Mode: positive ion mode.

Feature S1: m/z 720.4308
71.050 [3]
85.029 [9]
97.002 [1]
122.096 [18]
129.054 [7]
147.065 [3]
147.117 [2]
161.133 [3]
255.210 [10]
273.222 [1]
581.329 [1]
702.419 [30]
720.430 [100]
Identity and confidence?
Best ion formula, uncertain: C39H62NO11+. Retention time: 451 s.

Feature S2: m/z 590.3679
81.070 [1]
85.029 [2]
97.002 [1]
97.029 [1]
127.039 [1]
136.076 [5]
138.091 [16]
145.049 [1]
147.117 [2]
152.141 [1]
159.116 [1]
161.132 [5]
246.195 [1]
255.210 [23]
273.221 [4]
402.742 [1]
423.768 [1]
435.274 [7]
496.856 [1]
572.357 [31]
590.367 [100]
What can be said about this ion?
Best ion formula, uncertain: C33H52NO8+. Retention time: 437 s.

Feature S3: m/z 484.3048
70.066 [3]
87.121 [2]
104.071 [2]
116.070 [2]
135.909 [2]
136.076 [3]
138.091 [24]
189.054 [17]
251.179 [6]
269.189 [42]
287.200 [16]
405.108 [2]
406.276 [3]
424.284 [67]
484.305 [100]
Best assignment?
The ion is C29H42NO5+. Class: Steroids and steroid derivatives. Retention time: 431 s.

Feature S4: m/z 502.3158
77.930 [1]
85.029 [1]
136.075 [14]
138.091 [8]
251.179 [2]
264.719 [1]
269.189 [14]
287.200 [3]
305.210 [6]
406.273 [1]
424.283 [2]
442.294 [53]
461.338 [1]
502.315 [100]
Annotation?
Best ion formula, uncertain: C29H44NO6+. Retention time: 455 s.

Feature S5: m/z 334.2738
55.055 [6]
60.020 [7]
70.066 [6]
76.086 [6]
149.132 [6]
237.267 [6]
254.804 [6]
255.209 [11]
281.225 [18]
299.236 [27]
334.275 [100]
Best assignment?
The ion is C21H36NO2+. Class: Steroids and steroid derivatives. Retention time: 448 s.

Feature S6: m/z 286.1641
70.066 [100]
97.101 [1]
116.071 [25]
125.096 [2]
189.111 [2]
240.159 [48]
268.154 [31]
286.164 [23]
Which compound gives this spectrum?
Ion C14H24NO5+, likely [M+H]+ of C14H23NO5; structure open. Class: Carboxylic acids and derivatives. Retention time: 483 s.
Possible structures for C14H23NO5 [M+H]+ (probability): 1-(8-carboxyoctanoyl)pyrrolidine-2-carboxylic acid, O=C(O)CCCCCCCC(=O)N1CCCC1C(=O)O (in silico) (0.17); something else (0.83)

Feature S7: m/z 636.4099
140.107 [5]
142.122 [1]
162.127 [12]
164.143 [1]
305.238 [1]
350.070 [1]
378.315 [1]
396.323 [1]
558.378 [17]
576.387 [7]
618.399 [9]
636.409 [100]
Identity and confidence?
Ion C35H58NO9+, likely [M+H]+ of C35H57NO9; structure open. Class: Steroids and steroid derivatives. Retention time: 469 s.

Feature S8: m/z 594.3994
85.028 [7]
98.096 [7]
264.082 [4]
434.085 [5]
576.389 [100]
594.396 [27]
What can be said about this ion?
The ion is C33H56NO8+. Class: Steroids and steroid derivatives. Retention time: 433 s.

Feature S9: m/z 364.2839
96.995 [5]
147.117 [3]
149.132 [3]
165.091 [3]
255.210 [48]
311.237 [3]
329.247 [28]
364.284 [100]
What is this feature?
The ion is C22H38NO3+. Retention time: 464 s.

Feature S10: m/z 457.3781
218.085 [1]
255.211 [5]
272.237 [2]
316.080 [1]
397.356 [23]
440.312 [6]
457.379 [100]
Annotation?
The ion is C29H49N2O2+. Class: Steroids and steroid derivatives. Retention time: 436 s.

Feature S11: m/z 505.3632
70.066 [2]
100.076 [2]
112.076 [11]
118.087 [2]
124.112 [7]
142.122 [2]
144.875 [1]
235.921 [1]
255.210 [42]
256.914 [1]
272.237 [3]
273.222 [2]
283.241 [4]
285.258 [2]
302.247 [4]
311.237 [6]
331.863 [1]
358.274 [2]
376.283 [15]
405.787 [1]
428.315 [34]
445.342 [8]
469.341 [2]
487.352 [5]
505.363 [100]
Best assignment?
The ion is C29H49N2O5+. Class: Steroids and steroid derivatives. Retention time: 491 s.

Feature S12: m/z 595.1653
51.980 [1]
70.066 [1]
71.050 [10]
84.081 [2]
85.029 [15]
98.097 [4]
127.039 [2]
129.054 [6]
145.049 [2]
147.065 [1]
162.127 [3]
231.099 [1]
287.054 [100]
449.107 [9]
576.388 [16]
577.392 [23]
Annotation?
The ion is C27H31O15+. Class: Flavonoids. Retention time: 425 s.

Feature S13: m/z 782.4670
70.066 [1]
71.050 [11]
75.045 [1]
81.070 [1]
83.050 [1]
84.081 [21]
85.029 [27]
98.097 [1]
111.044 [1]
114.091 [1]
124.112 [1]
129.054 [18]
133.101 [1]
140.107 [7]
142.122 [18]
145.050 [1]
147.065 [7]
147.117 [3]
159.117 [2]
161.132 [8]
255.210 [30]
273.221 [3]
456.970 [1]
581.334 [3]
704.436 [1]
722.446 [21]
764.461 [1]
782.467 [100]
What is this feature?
Ion C41H68NO13+, likely [M+H]+ of C41H67NO13; structure open. Class: Steroids and steroid derivatives. Retention time: 491 s.

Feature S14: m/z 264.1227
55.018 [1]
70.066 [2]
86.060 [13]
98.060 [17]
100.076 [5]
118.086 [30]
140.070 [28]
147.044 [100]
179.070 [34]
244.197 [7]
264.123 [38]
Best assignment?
The ion is C14H18NO4+. Retention time: 420 s.

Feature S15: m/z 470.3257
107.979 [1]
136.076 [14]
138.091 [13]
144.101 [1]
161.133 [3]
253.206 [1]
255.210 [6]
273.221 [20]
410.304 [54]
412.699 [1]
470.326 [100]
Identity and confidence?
Ion C29H44NO4+, likely [M+H]+ of C29H43NO4; structure open. Class: Steroids and steroid derivatives. Retention time: 479 s.
Possible structures for C29H43NO4 [M+H]+ (probability): CC(=O)OC1CC2C3CCC4CC(O)CCC4(C)C3CCC2(C)C1C(C)c1ncc(C)cc1O (in silico) (0.17); CC(=O)OC1CC2C3CC=C4CC(O)CCC4(C)C3CCC2(C)C1C(C)C1=NCC(C)C(=O)C1 (0.05); something else (0.78)

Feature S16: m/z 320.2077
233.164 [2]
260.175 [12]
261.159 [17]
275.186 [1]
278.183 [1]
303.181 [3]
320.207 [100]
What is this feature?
Ion C16H26N5O2+, likely [M+H]+ of C16H25N5O2; structure open. Retention time: 427 s.

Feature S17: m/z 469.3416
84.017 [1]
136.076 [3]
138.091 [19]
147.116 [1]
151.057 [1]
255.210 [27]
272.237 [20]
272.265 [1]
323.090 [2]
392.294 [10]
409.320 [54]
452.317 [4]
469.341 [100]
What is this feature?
Ion C29H45N2O3+, likely [M+H]+ of C29H44N2O3; structure open. Class: Steroids and steroid derivatives. Retention time: 430 s.
Possible structures for C29H44N2O3 [M+H]+ (probability): CC(=O)OC1CC2C3CCC4CC(N)CCC4(C)C3CCC2(C)C1C(C)c1ncc(C)cc1O (in silico) (0.21); something else (0.79)

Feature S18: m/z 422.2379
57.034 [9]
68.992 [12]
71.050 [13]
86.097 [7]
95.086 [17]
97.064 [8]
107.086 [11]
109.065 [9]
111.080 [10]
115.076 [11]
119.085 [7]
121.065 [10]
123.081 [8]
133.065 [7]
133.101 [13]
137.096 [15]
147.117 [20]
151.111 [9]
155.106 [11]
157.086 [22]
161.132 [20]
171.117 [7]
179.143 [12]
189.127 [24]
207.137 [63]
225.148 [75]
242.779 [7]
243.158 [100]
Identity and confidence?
Best ion formula, uncertain: C19H36NO9+. Retention time: 447 s.

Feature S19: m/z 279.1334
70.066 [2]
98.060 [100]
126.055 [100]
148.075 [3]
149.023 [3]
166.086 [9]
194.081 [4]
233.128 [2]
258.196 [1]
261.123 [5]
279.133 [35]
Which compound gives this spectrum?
Ion C14H19N2O4+, likely [M+H]+ of C14H18N2O4; structure open. Retention time: 431 s.

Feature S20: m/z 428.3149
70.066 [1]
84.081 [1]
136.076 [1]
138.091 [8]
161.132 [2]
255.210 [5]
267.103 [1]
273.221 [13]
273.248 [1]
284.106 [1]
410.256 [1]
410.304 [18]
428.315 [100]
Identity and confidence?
Ion C27H42NO3+, likely [M+H]+ of C27H41NO3; structure open. Class: Steroids and steroid derivatives. Retention time: 441 s.
Possible structures for C27H41NO3 [M+H]+ (probability): Cc1cnc(C(C)C2C(O)CC3C4CCC5CC(O)CCC5(C)C4CCC32C)c(O)c1 (in silico) (0.17); something else (0.83)

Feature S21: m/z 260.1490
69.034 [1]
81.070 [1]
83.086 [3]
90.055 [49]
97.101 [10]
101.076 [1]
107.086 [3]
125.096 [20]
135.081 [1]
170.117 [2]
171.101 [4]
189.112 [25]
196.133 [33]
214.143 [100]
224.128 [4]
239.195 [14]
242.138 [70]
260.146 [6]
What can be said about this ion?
Ion C12H22NO5+, likely [M+H]+ of C12H21NO5; structure open. Class: Carboxylic acids and derivatives. Retention time: 420 s.
Possible structures for C12H21NO5 [M+H]+ (probability): CC(NC(=O)CCCCCCCC(=O)O)C(=O)O (in silico) (0.20); something else (0.80)

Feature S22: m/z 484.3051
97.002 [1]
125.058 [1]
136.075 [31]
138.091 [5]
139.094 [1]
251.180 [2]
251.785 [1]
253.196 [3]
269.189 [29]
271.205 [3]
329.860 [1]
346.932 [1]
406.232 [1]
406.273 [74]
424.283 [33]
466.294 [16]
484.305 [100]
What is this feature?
The ion is C29H42NO5+. Class: Steroids and steroid derivatives. Retention time: 464 s.

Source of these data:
Source: Solanum pseudoquina
Acquired on: Q Exactive Plus
Preparation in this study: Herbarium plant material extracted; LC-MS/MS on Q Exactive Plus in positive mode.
Material: herbarium plant specimen
Method: positive mode, Q Exactive Plus
Title: RFA Herbarium Solanum samples 2018
Repository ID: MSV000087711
